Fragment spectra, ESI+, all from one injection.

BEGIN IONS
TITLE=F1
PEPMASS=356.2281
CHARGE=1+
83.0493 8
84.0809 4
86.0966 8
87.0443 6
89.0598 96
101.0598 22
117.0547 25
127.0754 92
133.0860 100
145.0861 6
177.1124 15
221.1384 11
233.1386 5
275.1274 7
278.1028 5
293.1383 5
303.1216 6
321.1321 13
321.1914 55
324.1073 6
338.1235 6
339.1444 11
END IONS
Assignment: C15H34NO8+; most likely C15H30O8 as [M+NH4]+. No structure assigned. tR 264 s.
Fragment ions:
m/z 321.1914 C15H29O7+ (loss of H2O + NH3)
m/z 221.1384 C10H21O5+
m/z 177.1124 C8H17O4+
m/z 145.0861 C7H13O3+
m/z 133.0860 C6H13O3+
m/z 127.0754 C7H11O2+
m/z 117.0547 C5H9O3+
m/z 101.0598 C5H9O2+
m/z 89.0598 C4H9O2+
m/z 87.0443 C4H7O2+
m/z 83.0493 C5H7O+

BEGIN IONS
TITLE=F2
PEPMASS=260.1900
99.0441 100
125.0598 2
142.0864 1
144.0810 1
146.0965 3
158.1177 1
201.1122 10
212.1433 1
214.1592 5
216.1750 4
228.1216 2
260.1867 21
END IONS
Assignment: No confident match or formula. tR 260 s.

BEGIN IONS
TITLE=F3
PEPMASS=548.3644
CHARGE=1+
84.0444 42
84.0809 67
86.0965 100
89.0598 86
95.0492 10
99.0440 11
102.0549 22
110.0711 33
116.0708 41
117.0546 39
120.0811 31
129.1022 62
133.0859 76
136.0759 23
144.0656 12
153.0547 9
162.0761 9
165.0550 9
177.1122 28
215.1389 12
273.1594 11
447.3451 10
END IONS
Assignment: The ion is C24H54NO12+. Likely class: Organooxygen compounds. tR 257 s.
Fragment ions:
m/z 177.1122 C8H17O4+
m/z 165.0550 C9H9O3+
m/z 162.0761 C6H12NO4+
m/z 153.0547 C8H9O3+
m/z 133.0859 C6H13O3+
m/z 117.0546 C5H9O3+
m/z 99.0440 C5H7O2+
m/z 95.0492 C6H7O+
m/z 89.0598 C4H9O2+

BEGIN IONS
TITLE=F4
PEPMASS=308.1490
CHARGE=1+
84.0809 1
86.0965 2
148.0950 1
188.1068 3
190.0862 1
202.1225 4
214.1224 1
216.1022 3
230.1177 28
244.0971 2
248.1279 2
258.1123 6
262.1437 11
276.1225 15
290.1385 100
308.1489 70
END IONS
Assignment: C16H22NO5+; most likely C16H21NO5 as [M+H]+. No structure assigned. tR 259 s.
Fragment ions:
m/z 308.1489 C16H22NO5+ precursor
m/z 290.1385 C16H20NO4+ (loss of H2O)
m/z 276.1225 C15H18NO4+ (loss of CH4O)
m/z 262.1437 C15H20NO3+ (loss of CH2O2)
m/z 258.1123 C15H16NO3+ (loss of CH6O2)
m/z 230.1177 C14H16NO2+ (loss of C2H6O3)

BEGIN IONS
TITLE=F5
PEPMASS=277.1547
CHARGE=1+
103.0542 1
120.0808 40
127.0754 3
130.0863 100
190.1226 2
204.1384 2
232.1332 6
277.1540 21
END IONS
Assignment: C15H21N2O3+; most likely C15H20N2O3 as [M+H]+. No structure assigned. Likely class: Carboxylic acids and derivatives. tR 260 s.
Fragment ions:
m/z 277.1540 C15H21N2O3+ precursor
m/z 232.1332 C14H18NO2+ (loss of CH3NO)
m/z 130.0863 C6H12NO2+
m/z 120.0808 C8H10N+

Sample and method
Source given for the study: environmental samples
Instrument: Q Exactive
Extract: solid-phase extraction (PPL)
Setting: coral reef, Moorea
Material: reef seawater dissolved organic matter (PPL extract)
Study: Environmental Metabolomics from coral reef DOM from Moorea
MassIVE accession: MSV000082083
